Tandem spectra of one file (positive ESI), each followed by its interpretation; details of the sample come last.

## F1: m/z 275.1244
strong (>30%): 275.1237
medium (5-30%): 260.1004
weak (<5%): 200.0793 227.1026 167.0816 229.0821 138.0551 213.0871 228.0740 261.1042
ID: Ion C11H19N2O6+, likely [M+H]+ of C11H18N2O6; structure open. Retention time: 77 s.
Peaks: 138.0551 = C7H8NO2+; 167.0816 = C8H11N2O2+; 200.0793 = C8H12N2O4+•; 213.0871 = C9H13N2O4+ loss of C2H6O2; 227.1026 = C10H15N2O4+ loss of CH4O2; 228.0740 = C9H12N2O5+•; 229.0821 = C9H13N2O5+ loss of C2H6O; 260.1004 = C10H16N2O6+•; 275.1237 = precursor

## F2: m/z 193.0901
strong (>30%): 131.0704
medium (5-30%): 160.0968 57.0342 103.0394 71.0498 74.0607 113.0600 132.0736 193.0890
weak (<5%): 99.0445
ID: Ion C8H17O3S+, likely [M]+ of C8H17O3S; structure open. Retention time: 77 s.
Peaks: 57.0342 = C3H5O+; 71.0498 = C4H7O+; 99.0445 = C5H7O2+ loss of C3H10OS; 103.0394 = C4H7O3+ loss of C4H10S; 113.0600 = C6H9O2+ loss of C2H8OS; 131.0704 = C6H11O3+ loss of C2H6S; 193.0890 = precursor

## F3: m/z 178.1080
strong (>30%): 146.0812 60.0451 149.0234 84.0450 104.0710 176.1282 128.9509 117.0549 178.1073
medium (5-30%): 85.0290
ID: Ion C7H16NO4+, likely [M+H]+ of C7H15NO4; structure open. Class: Organooxygen compounds. Retention time: 77 s.
Peaks: 60.0451 = C2H6NO+; 84.0450 = C4H6NO+ loss of C3H10O3; 85.0290 = C4H5O2+ loss of C3H11NO2; 104.0710 = C4H10NO2+ loss of C3H6O2; 117.0549 = C5H9O3+ loss of C2H7NO; 146.0812 = C6H12NO3+ loss of CH4O; 178.1073 = precursor

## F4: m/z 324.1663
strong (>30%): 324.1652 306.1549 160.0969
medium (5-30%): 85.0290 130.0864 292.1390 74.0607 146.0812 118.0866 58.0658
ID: Ion C13H26NO8+, likely [M+H]+ of C13H25NO8; structure open. Retention time: 78 s.
Peaks: 58.0658 = C3H8N+; 74.0607 = C3H8NO+; 85.0290 = C4H5O2+; 118.0866 = C5H12NO2+; 130.0864 = C6H12NO2+; 146.0812 = C6H12NO3+; 160.0969 = C7H14NO3+; 292.1390 = C12H22NO7+ loss of CH4O; 306.1549 = C13H24NO7+ loss of H2O; 324.1652 = precursor

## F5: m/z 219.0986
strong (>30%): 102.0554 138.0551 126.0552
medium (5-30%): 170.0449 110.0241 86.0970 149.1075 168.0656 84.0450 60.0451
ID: Ion C8H15N2O5+, likely [M+H]+ of C8H14N2O5; structure open. Retention time: 82 s.
Peaks: 60.0451 = C2H6NO+; 84.0450 = C4H6NO+; 86.0970 = C5H12N+; 102.0554 = C4H8NO2+; 110.0241 = C5H4NO2+; 126.0552 = C6H8NO2+ loss of C2H7NO3; 138.0551 = C7H8NO2+ loss of CH7NO3; 170.0449 = C7H8NO4+ loss of CH7NO

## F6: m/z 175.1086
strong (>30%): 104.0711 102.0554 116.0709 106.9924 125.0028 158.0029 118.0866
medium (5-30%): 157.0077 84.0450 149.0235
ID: Composition C7H15N2O3+; not identified further. Retention time: 82 s.
Peaks: 84.0450 = C4H6NO+ loss of C3H9NO2; 102.0554 = C4H8NO2+ loss of C3H7NO; 104.0711 = C4H10NO2+ loss of C3H5NO; 116.0709 = C5H10NO2+ loss of C2H5NO; 118.0866 = C5H12NO2+ loss of C2H3NO

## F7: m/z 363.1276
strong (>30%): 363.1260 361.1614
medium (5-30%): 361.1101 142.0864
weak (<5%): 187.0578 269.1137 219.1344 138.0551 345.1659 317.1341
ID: No annotation. Retention time: 82 s.

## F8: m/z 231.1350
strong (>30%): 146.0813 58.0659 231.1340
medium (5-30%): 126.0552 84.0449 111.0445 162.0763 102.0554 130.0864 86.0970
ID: Composition C10H19N2O4+; not identified further. Retention time: 82 s.
Peaks: 58.0659 = C3H8N+; 84.0449 = C4H6NO+; 86.0970 = C5H12N+; 102.0554 = C4H8NO2+; 111.0445 = C6H7O2+; 126.0552 = C6H8NO2+; 130.0864 = C6H12NO2+; 146.0813 = C6H12NO3+ loss of C4H7NO; 162.0763 = C6H12NO4+ loss of C4H7N; 231.1340 = precursor

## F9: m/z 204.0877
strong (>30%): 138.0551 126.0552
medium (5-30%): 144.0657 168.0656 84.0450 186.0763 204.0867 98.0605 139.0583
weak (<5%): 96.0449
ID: Composition C8H14NO5+; not identified further. Class: Organooxygen compounds. May be an in-source fragment. Retention time: 83 s.
Peaks: 84.0450 = C4H6NO+; 96.0449 = C5H6NO+; 98.0605 = C5H8NO+; 126.0552 = C6H8NO2+ loss of C2H6O3; 138.0551 = C7H8NO2+ loss of CH6O3; 144.0657 = C6H10NO3+ loss of C2H4O2; 168.0656 = C8H10NO3+ loss of 2 H2O; 186.0763 = C8H12NO4+ loss of H2O; 204.0867 = precursor

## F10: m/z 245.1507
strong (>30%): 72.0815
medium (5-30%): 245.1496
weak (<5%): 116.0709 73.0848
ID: Composition C11H21N2O4+; not identified further. Retention time: 84 s.
Peaks: 72.0815 = C4H10N+; 116.0709 = C5H10NO2+; 245.1496 = precursor

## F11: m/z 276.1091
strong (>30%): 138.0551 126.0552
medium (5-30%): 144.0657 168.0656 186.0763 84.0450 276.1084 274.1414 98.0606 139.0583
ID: Composition C11H18NO7+; not identified further. Retention time: 85 s.
Peaks: 84.0450 = C4H6NO+; 98.0606 = C5H8NO+; 126.0552 = C6H8NO2+; 138.0551 = C7H8NO2+; 144.0657 = C6H10NO3+; 168.0656 = C8H10NO3+; 186.0763 = C8H12NO4+ loss of C3H6O3; 276.1084 = precursor

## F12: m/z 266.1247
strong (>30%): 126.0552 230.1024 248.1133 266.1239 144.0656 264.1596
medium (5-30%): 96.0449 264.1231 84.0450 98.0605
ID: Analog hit: Muramic acid | CC(OC1C(N)C(O)OC(CO)C1O)C(=O)O | [M+H]+ | delta +14.0157 | +CH2. Likely C10H19NO7, observed as [M+H]+. The scaffold is a hypothesis. Retention time: 86 s.
Peaks: 84.0450 = C4H6NO+; 96.0449 = C5H6NO+; 98.0605 = C5H8NO+; 126.0552 = C6H8NO2+; 144.0656 = C6H10NO3+; 230.1024 = C10H16NO5+ loss of 2 H2O; 248.1133 = C10H18NO6+ loss of H2O; 266.1239 = precursor

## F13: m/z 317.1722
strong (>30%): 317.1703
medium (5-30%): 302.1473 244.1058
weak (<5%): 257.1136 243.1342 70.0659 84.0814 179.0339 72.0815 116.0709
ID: Ion C14H25N2O6+, likely [M+H]+ of C14H24N2O6; structure open. Class: Carboxylic acids and derivatives. Retention time: 89 s.
Peaks: 70.0659 = C4H8N+; 72.0815 = C4H10N+; 84.0814 = C5H10N+; 116.0709 = C5H10NO2+; 243.1342 = C11H19N2O4+ loss of C3H6O2; 244.1058 = C10H16N2O5+•; 257.1136 = C11H17N2O5+ loss of C3H8O; 302.1473 = C13H22N2O6+•; 317.1703 = precursor

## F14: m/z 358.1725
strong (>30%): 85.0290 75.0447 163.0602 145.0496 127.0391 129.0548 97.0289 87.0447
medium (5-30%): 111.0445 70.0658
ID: Composition C13H28NO10+; not identified further. Class: Organooxygen compounds. Retention time: 91 s.
Peaks: 75.0447 = C3H7O2+; 85.0290 = C4H5O2+; 87.0447 = C4H7O2+; 97.0289 = C5H5O2+; 111.0445 = C6H7O2+; 127.0391 = C6H7O3+; 129.0548 = C6H9O3+; 145.0496 = C6H9O4+; 163.0602 = C6H11O5+

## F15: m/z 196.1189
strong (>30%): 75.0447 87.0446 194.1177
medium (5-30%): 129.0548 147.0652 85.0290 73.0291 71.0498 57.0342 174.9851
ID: Ion C7H18NO5+, likely [M+NH4]+ of C7H14O5; structure open. Retention time: 92 s.
Peaks: 57.0342 = C3H5O+; 71.0498 = C4H7O+; 73.0291 = C3H5O2+; 75.0447 = C3H7O2+; 85.0290 = C4H5O2+; 87.0446 = C4H7O2+; 129.0548 = C6H9O3+ loss of CH9NO2; 147.0652 = C6H11O4+ loss of CH7NO

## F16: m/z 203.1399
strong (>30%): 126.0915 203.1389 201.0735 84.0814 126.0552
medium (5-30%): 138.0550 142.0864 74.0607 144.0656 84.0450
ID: Composition C9H19N2O3+; not identified further. Retention time: 92 s.
Peaks: 74.0607 = C3H8NO+; 84.0450 = C4H6NO+; 84.0814 = C5H10N+; 126.0552 = C6H8NO2+ loss of C3H11NO; 126.0915 = C7H12NO+ loss of C2H7NO2; 142.0864 = C7H12NO2+ loss of C2H7NO; 144.0656 = C6H10NO3+ loss of C3H9N; 203.1389 = precursor

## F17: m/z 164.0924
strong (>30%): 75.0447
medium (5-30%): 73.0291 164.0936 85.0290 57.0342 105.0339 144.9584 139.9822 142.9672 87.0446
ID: Composition C6H14NO4+; not identified further. Retention time: 93 s.
Peaks: 57.0342 = C3H5O+; 73.0291 = C3H5O2+ loss of C3H9NO2; 75.0447 = C3H7O2+ loss of C3H7NO2; 85.0290 = C4H5O2+ loss of C2H9NO2; 87.0446 = C4H7O2+ loss of C2H7NO2; 164.0936 = precursor

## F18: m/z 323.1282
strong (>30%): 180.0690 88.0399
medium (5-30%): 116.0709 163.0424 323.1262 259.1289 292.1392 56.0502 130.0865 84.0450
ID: Ion C12H23N2O6S+, likely [M+H]+ of C12H22N2O6S; structure open. Class: Carboxylic acids and derivatives. Retention time: 94 s.
Peaks: 56.0502 = C3H6N+; 84.0450 = C4H6NO+; 88.0399 = C3H6NO2+; 116.0709 = C5H10NO2+; 130.0865 = C6H12NO2+; 163.0424 = C6H11O3S+; 180.0690 = C6H14NO3S+; 259.1289 = C11H19N2O5+ loss of CH4OS; 323.1262 = precursor
Structure candidates for C12H22N2O6S [M+H]+, most likely first: COC(=O)C(N)CCC(=O)NC(CC[S+](C)[O-])C(=O)OC (in silico) (0.12); not listed (0.88)

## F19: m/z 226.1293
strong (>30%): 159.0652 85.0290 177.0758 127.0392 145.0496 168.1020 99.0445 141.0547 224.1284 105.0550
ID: Ion C8H20NO6+, likely [M+NH4]+ of C8H16O6; structure open. Retention time: 95 s.
Peaks: 85.0290 = C4H5O2+; 99.0445 = C5H7O2+; 105.0550 = C4H9O3+; 127.0392 = C6H7O3+ loss of C2H13NO3; 141.0547 = C7H9O3+ loss of CH11NO3; 145.0496 = C6H9O4+ loss of C2H11NO2; 159.0652 = C7H11O4+ loss of CH9NO2; 177.0758 = C7H13O5+ loss of CH7NO

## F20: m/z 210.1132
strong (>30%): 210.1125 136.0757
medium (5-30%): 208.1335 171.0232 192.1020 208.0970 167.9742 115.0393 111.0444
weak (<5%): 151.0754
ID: Composition C11H16NO3+; not identified further. Retention time: 95 s.
Peaks: 111.0444 = C6H7O2+ loss of C5H9NO; 115.0393 = C5H7O3+ loss of C6H9N; 136.0757 = C8H10NO+ loss of C3H6O2; 151.0754 = C9H11O2+ loss of C2H5NO; 192.1020 = C11H14NO2+ loss of H2O; 210.1125 = precursor

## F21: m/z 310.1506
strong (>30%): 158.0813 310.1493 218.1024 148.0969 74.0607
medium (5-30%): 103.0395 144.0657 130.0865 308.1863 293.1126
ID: Composition C12H24NO8+; not identified further. Retention time: 96 s.
Peaks: 74.0607 = C3H8NO+; 103.0395 = C4H7O3+; 130.0865 = C6H12NO2+; 144.0657 = C6H10NO3+; 148.0969 = C6H14NO3+; 158.0813 = C7H12NO3+; 218.1024 = C9H16NO5+ loss of C3H8O3; 310.1493 = precursor

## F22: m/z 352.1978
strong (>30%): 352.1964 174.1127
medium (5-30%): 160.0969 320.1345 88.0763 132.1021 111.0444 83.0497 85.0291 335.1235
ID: Composition C15H30NO8+; not identified further. Retention time: 97 s.
Peaks: 83.0497 = C5H7O+; 85.0291 = C4H5O2+; 88.0763 = C4H10NO+; 111.0444 = C6H7O2+; 132.1021 = C6H14NO2+; 160.0969 = C7H14NO3+; 174.1127 = C8H16NO3+; 352.1964 = precursor

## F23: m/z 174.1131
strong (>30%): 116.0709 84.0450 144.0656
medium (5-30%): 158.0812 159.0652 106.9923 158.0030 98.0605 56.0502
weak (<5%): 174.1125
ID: Composition C8H16NO3+; not identified further. Co-elutes with F22, which gives this ion as a fragment: possibly formed in the source. Retention time: 97 s.
Peaks: 56.0502 = C3H6N+; 84.0450 = C4H6NO+ loss of C4H10O2; 98.0605 = C5H8NO+ loss of C3H8O2; 116.0709 = C5H10NO2+ loss of C3H6O; 144.0656 = C6H10NO3+ loss of C2H6; 158.0812 = C7H12NO3+ loss of CH4; 174.1125 = precursor

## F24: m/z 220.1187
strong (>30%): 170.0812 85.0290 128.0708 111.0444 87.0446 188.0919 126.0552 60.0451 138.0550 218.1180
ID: Ion C9H18NO5+, likely [M+H]+ of C9H17NO5; structure open. Class: Organooxygen compounds. Retention time: 99 s.
Peaks: 60.0451 = C2H6NO+; 85.0290 = C4H5O2+; 87.0446 = C4H7O2+; 111.0444 = C6H7O2+; 126.0552 = C6H8NO2+ loss of C3H10O3; 128.0708 = C6H10NO2+ loss of C3H8O3; 138.0550 = C7H8NO2+ loss of C2H10O3; 170.0812 = C8H12NO3+ loss of CH6O2; 188.0919 = C8H14NO4+ loss of CH4O

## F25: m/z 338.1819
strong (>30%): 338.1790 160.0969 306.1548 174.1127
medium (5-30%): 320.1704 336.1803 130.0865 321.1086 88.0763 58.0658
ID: Unassigned. Retention time: 99 s.

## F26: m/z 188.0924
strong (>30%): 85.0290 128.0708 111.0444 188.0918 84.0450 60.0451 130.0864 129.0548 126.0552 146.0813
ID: Composition C8H14NO4+; not identified further. May be an in-source fragment. Possibly an in-source product of F24. Retention time: 99 s.
Peaks: 60.0451 = C2H6NO+; 84.0450 = C4H6NO+; 85.0290 = C4H5O2+; 111.0444 = C6H7O2+ loss of C2H7NO2; 126.0552 = C6H8NO2+ loss of C2H6O2; 128.0708 = C6H10NO2+ loss of C2H4O2; 129.0548 = C6H9O3+ loss of C2H5NO; 130.0864 = C6H12NO2+ loss of C2H2O2; 146.0813 = C6H12NO3+ loss of C2H2O; 188.0918 = precursor

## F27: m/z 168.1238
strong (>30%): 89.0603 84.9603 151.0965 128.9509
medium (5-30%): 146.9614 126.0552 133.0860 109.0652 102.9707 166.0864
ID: Ion C6H18NO4+, likely [M+NH4]+ of C6H14O4; structure open. Retention time: 100 s.
Peaks: 89.0603 = C4H9O2+ loss of C2H9NO2; 133.0860 = C6H13O3+ loss of H2O + NH3; 151.0965 = C6H15O4+ loss of NH3
Structure candidates for C6H14O4 [M+NH4]+, most likely first: Triethylene glycol, OCCOCCOCCO (0.13); not listed (0.87)

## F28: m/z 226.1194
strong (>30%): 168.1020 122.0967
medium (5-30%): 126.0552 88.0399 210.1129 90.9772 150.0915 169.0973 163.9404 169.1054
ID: Tentative composition C10H16N3O3+. Retention time: 101 s.
Peaks: 88.0399 = C3H6NO2+; 122.0967 = C8H12N+; 126.0552 = C6H8NO2+; 150.0915 = C9H12NO+ loss of CH4N2O2; 168.1020 = C9H14NO2+ loss of CH2N2O; 169.0973 = C8H13N2O2+ loss of C2H3NO

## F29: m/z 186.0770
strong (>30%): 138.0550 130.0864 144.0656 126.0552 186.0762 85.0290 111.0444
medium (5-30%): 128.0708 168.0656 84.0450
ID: Composition C8H12NO4+; not identified further. Retention time: 102 s.
Peaks: 84.0450 = C4H6NO+; 85.0290 = C4H5O2+; 111.0444 = C6H7O2+ loss of C2H5NO2; 126.0552 = C6H8NO2+ loss of C2H4O2; 128.0708 = C6H10NO2+ loss of C2H2O2; 130.0864 = C6H12NO2+ loss of C2O2; 138.0550 = C7H8NO2+ loss of CH4O2; 144.0656 = C6H10NO3+ loss of C2H2O; 168.0656 = C8H10NO3+ loss of H2O; 186.0762 = precursor

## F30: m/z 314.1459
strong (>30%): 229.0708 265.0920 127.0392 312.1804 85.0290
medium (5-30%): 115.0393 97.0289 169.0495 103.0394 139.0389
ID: Ion C11H24NO9+, likely [M+NH4]+ of C11H20O9; structure open. Class: Organooxygen compounds. Retention time: 105 s.
Peaks: 85.0290 = C4H5O2+; 97.0289 = C5H5O2+; 103.0394 = C4H7O3+; 115.0393 = C5H7O3+; 127.0392 = C6H7O3+; 139.0389 = C7H7O3+; 169.0495 = C8H9O4+; 229.0708 = C10H13O6+ loss of CH11NO3; 265.0920 = C10H17O8+ loss of CH7NO
Structure candidates for C11H20O9 [M+NH4]+, most likely first: COC(=O)C1(OC)CC(O)C(O)C(C(O)C(O)CO)O1 (0.19); not listed (0.81)

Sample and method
Listed for the study as a whole: Synechococcus, environmental samples
Instrument: Q Exactive HF-X
Preparation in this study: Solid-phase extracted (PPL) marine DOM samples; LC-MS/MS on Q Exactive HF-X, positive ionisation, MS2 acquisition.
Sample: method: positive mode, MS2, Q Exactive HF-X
Project: DOM Interlab-LCMS 2021 - lab 18
